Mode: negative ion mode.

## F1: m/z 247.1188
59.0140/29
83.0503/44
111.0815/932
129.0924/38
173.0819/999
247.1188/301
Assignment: Composition C11H19O6-; not identified further. Likely class: Hydroxy acids and derivatives. Estimated probability 1.00. Energy setting: 27.5.
Assigned peaks: 83.0503 = C5H7O- (C6H12O5 lost); 111.0815 = C7H11O- (C4H8O5 lost); 173.0819 = C8H13O4- (C3H6O2 lost); 247.1188 = precursor

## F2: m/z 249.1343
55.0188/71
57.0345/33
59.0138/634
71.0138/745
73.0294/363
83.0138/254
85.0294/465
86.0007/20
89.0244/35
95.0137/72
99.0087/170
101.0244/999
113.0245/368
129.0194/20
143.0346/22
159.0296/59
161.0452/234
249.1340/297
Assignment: C11H21O6-; most likely C11H22O6 as [M-H]-. No structure assigned. Estimated probability 0.99. Energy setting: 27.5.
Assigned peaks: 55.0188 = C3H3O- (C8H18O5 lost); 59.0138 = C2H3O2- (C9H18O4 lost); 71.0138 = C3H3O2- (C8H18O4 lost); 73.0294 = C3H5O2- (C8H16O4 lost); 83.0138 = C4H3O2- (C7H18O4 lost); 85.0294 = C4H5O2- (C7H16O4 lost); 95.0137 = C5H3O2- (C6H18O4 lost); 99.0087 = C4H3O3- (C7H18O3 lost); 101.0244 = C4H5O3- (C7H16O3 lost); 113.0245 = C5H5O3- (C6H16O3 lost); 161.0452 = C6H9O5- (C5H12O lost); 249.1340 = precursor

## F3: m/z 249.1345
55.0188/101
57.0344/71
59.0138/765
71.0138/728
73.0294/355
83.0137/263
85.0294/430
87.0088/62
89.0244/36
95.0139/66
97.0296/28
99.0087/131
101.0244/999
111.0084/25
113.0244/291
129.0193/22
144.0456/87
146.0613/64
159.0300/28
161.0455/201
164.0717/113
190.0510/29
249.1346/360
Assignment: C11H21O6-; most likely C11H22O6 as [M-H]-. No structure assigned. Estimated probability 0.99. Energy setting: 27.5.
Assigned peaks: 55.0188 = C3H3O- (C8H18O5 lost); 57.0344 = C3H5O- (C8H16O5 lost); 59.0138 = C2H3O2- (C9H18O4 lost); 71.0138 = C3H3O2- (C8H18O4 lost); 73.0294 = C3H5O2- (C8H16O4 lost); 83.0137 = C4H3O2- (C7H18O4 lost); 85.0294 = C4H5O2- (C7H16O4 lost); 87.0088 = C3H3O3- (C8H18O3 lost); 95.0139 = C5H3O2- (C6H18O4 lost); 99.0087 = C4H3O3- (C7H18O3 lost); 101.0244 = C4H5O3- (C7H16O3 lost); 113.0244 = C5H5O3- (C6H16O3 lost); 161.0455 = C6H9O5- (C5H12O lost); 249.1346 = precursor

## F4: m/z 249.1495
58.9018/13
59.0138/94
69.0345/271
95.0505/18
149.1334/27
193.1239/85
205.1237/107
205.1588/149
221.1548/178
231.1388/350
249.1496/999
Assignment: C15H21O3-; most likely C15H22O3 as [M-H]-. No structure assigned. Likely class: Fatty Acyls. Estimated probability 0.99. Energy setting: 27.5.
Assigned peaks: 59.0138 = C2H3O2- (C13H18O lost); 69.0345 = C4H5O- (C11H16O2 lost); 95.0505 = C6H7O- (C9H14O2 lost); 149.1334 = C11H17- (C4H4O3 lost); 193.1239 = C12H17O2- (C3H4O lost); 205.1237 = C13H17O2- (C2H4O lost); 221.1548 = C14H21O2- (CO lost); 231.1388 = C15H19O2- (H2O lost); 249.1496 = precursor

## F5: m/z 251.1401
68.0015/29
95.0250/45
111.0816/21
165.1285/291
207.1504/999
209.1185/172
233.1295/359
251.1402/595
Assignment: C13H19N2O3-; most likely C13H20N2O3 as [M-H]-. No structure assigned. Estimated probability 0.96. Energy setting: 27.5.
Assigned peaks: 95.0250 = C4H3N2O- (C9H16O2 lost); 165.1285 = C11H17O- (C2H2N2O2 lost); 207.1504 = C12H19N2O- (CO2 lost); 209.1185 = C12H17O3- (CH2N2 lost); 233.1295 = C13H17N2O2- (H2O lost); 251.1402 = precursor

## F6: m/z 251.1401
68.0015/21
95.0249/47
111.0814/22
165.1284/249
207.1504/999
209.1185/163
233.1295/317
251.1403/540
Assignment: C13H19N2O3-; most likely C13H20N2O3 as [M-H]-. No structure assigned. Estimated probability 0.96. Energy setting: 27.5.
Assigned peaks: 95.0249 = C4H3N2O- (C9H16O2 lost); 165.1284 = C11H17O- (C2H2N2O2 lost); 207.1504 = C12H19N2O- (CO2 lost); 209.1185 = C12H17O3- (CH2N2 lost); 233.1295 = C13H17N2O2- (H2O lost); 251.1403 = precursor

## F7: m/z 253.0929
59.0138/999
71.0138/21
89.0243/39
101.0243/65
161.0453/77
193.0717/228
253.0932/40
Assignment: Composition C9H17O8-; not identified further. Likely class: Organooxygen compounds. Estimated probability 1.00. Energy setting: 27.5.
Assigned peaks: 59.0138 = C2H3O2- (C7H14O6 lost); 101.0243 = C4H5O3- (C5H12O5 lost); 161.0453 = C6H9O5- (C3H8O3 lost); 193.0717 = C7H13O6- (C2H4O2 lost); 253.0932 = precursor

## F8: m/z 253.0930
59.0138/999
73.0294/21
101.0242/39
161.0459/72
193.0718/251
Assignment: Composition C9H17O8-; not identified further. Likely class: Organooxygen compounds. Estimated probability 1.00. Energy setting: 27.5.
Assigned peaks: 59.0138 = C2H3O2- (C7H14O6 lost); 161.0459 = C6H9O5- (C3H8O3 lost); 193.0718 = C7H13O6- (C2H4O2 lost)

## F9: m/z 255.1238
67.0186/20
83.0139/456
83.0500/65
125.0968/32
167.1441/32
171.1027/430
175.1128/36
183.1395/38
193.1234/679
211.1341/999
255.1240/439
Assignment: Composition C13H19O5-; not identified further. Estimated probability 1.00. Energy setting: 27.5.
Assigned peaks: 83.0139 = C4H3O2- (C9H16O3 lost); 83.0500 = C5H7O- (C8H12O4 lost); 171.1027 = C9H15O3- (C4H4O2 lost); 193.1234 = C12H17O2- (CH2O3 lost); 211.1341 = C12H19O3- (CO2 lost); 255.1240 = precursor

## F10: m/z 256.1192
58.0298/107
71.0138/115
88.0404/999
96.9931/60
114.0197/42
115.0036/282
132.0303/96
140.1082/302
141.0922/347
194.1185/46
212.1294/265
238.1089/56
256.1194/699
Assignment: Composition C12H18NO5-; not identified further. Likely class: Carboxylic acids and derivatives. Estimated probability 1.00. Energy setting: 27.5.
Assigned peaks: 58.0298 = C2H4NO- (C10H14O4 lost); 71.0138 = C3H3O2- (C9H15NO3 lost); 88.0404 = C3H6NO2- (C9H12O3 lost); 96.9931 = C4HO3- (C8H17NO2 lost); 114.0197 = C4H4NO3- (C8H14O2 lost); 115.0036 = C4H3O4- (C8H15NO lost); 132.0303 = C4H6NO4- (C8H12O lost); 140.1082 = C8H14NO- (C4H4O4 lost); 141.0922 = C8H13O2- (C4H5NO3 lost); 194.1185 = C11H16NO2- (CH2O3 lost); 212.1294 = C11H18NO3- (CO2 lost); 238.1089 = C12H16NO4- (H2O lost); 256.1194 = precursor

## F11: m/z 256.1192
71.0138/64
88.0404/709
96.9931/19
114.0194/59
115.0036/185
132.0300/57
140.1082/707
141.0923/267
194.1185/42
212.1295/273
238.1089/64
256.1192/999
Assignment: Composition C12H18NO5-; not identified further. Likely class: Carboxylic acids and derivatives. Estimated probability 1.00. Energy setting: 27.5.
Assigned peaks: 71.0138 = C3H3O2- (C9H15NO3 lost); 88.0404 = C3H6NO2- (C9H12O3 lost); 114.0194 = C4H4NO3- (C8H14O2 lost); 115.0036 = C4H3O4- (C8H15NO lost); 132.0300 = C4H6NO4- (C8H12O lost); 140.1082 = C8H14NO- (C4H4O4 lost); 141.0923 = C8H13O2- (C4H5NO3 lost); 194.1185 = C11H16NO2- (CH2O3 lost); 212.1295 = C11H18NO3- (CO2 lost); 238.1089 = C12H16NO4- (H2O lost); 256.1192 = precursor

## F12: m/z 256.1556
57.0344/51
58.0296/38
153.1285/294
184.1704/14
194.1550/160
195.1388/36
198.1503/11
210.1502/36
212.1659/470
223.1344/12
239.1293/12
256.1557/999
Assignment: Composition C13H22NO4-; not identified further. Estimated probability 1.00. Energy setting: 27.5.
Assigned peaks: 57.0344 = C3H5O- (C10H17NO3 lost); 58.0296 = C2H4NO- (C11H18O3 lost); 153.1285 = C10H17O- (C3H5NO3 lost); 194.1550 = C12H20NO- (CH2O3 lost); 195.1388 = C12H19O2- (CH3NO2 lost); 210.1502 = C12H20NO2- (CH2O2 lost); 212.1659 = C12H22NO2- (CO2 lost); 256.1557 = precursor

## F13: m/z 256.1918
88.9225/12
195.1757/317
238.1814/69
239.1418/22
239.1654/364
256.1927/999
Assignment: C14H26NO3-; most likely C14H27NO3 as [M-H]-. No structure assigned. Likely class: Fatty Acyls. Estimated probability 0.98. Energy setting: 27.5.
Assigned peaks: 195.1757 = C13H23O- (CH3NO2 lost); 238.1814 = C14H24NO2- (H2O lost); 239.1654 = C14H23O3- (NH3 lost); 256.1927 = precursor
Candidates for C14H27NO3 [M-H]-, with the chance of each: 14-amino-14-oxotetradecanoic acid, NC(=O)CCCCCCCCCCCCC(=O)O (in silico): 0.20; other: 0.80

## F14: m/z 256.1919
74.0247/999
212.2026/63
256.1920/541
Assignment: [M-H]- of C14H27NO3: N-Lauroylglycine, CCCCCCCCCCCC(=O)NCC(=O)O, or an isomer much like it. Likely class: Carboxylic acids and derivatives. Estimated probability 0.94. Energy setting: 27.5.
Assigned peaks: 74.0247 = C2H4NO2- (C12H22O lost); 212.2026 = C13H26NO- (CO2 lost); 256.1920 = precursor
Candidates for C14H27NO3 [M-H]-, with the chance of each: N-Lauroylglycine, CCCCCCCCCCCC(=O)NCC(=O)O: 0.94; other: 0.06

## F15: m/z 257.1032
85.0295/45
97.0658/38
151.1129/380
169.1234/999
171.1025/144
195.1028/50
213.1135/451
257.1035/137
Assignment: C12H17O6-; most likely C12H18O6 as [M-H]-. No structure assigned. Estimated probability 0.98. Energy setting: 27.5.
Assigned peaks: 85.0295 = C4H5O2- (C8H12O4 lost); 151.1129 = C10H15O- (C2H2O5 lost); 169.1234 = C10H17O2- (C2O4 lost); 171.1025 = C9H15O3- (C3H2O3 lost); 195.1028 = C11H15O3- (CH2O3 lost); 213.1135 = C11H17O4- (CO2 lost); 257.1035 = precursor

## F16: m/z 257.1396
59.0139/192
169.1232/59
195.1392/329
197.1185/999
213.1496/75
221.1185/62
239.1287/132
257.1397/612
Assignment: Composition C13H21O5-; not identified further. Likely class: Hydroxy acids and derivatives. Estimated probability 1.00. Energy setting: 27.5.
Assigned peaks: 59.0139 = C2H3O2- (C11H18O3 lost); 169.1232 = C10H17O2- (C3H4O3 lost); 195.1392 = C12H19O2- (CH2O3 lost); 197.1185 = C11H17O3- (C2H4O2 lost); 213.1496 = C12H21O3- (CO2 lost); 221.1185 = C13H17O3- (2 H2O lost); 239.1287 = C13H19O4- (H2O lost); 257.1397 = precursor

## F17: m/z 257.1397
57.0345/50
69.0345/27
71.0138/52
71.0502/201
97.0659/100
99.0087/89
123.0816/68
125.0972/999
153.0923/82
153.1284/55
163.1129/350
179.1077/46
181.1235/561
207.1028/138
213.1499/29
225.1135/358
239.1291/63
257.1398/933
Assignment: C13H21O5-; most likely C13H22O5 as [M-H]-. No structure assigned. Likely class: Keto acids and derivatives. Estimated probability 1.00. Energy setting: 27.5.
Assigned peaks: 57.0345 = C3H5O-; 71.0138 = C3H3O2- (C10H18O3 lost); 71.0502 = C4H7O- (C9H14O4 lost); 97.0659 = C6H9O- (C7H12O4 lost); 99.0087 = C4H3O3- (C9H18O2 lost); 123.0816 = C8H11O- (C5H10O4 lost); 125.0972 = C8H13O- (C5H8O4 lost); 153.0923 = C9H13O2- (C4H8O3 lost); 153.1284 = C10H17O- (C3H4O4 lost); 163.1129 = C11H15O- (C2H6O4 lost); 179.1077 = C11H15O2- (C2H6O3 lost); 181.1235 = C11H17O2- (C2H4O3 lost); 207.1028 = C12H15O3- (CH6O2 lost); 225.1135 = C12H17O4- (CH4O lost); 239.1291 = C13H19O4- (H2O lost); 257.1398 = precursor
Candidates for C13H22O5 [M-H]-, with the chance of each: COC(=O)CCCCCCCC(=O)CCC(=O)O (in silico): 0.19; other: 0.81

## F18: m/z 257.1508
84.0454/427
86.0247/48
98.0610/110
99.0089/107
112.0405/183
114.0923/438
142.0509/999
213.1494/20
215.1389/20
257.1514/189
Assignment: Composition C12H21N2O4-; not identified further. Likely class: Carboxylic acids and derivatives. Estimated probability 0.97. Energy setting: 27.5.
Assigned peaks: 84.0454 = C4H6NO- (C8H15NO3 lost); 86.0247 = C3H4NO2- (C9H17NO2 lost); 98.0610 = C5H8NO- (C7H13NO3 lost); 99.0089 = C4H3O3- (C8H18N2O lost); 112.0405 = C5H6NO2- (C7H15NO2 lost); 114.0923 = C6H12NO- (C6H9NO3 lost); 142.0509 = C6H8NO3- (C6H13NO lost); 257.1514 = precursor

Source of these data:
Species named by the depositors: Astragalus membranaceus
Instrument: Q Exactive
Study: Reference metabolome of Astragalus membranaceus, several tissues, redundant spectra removed
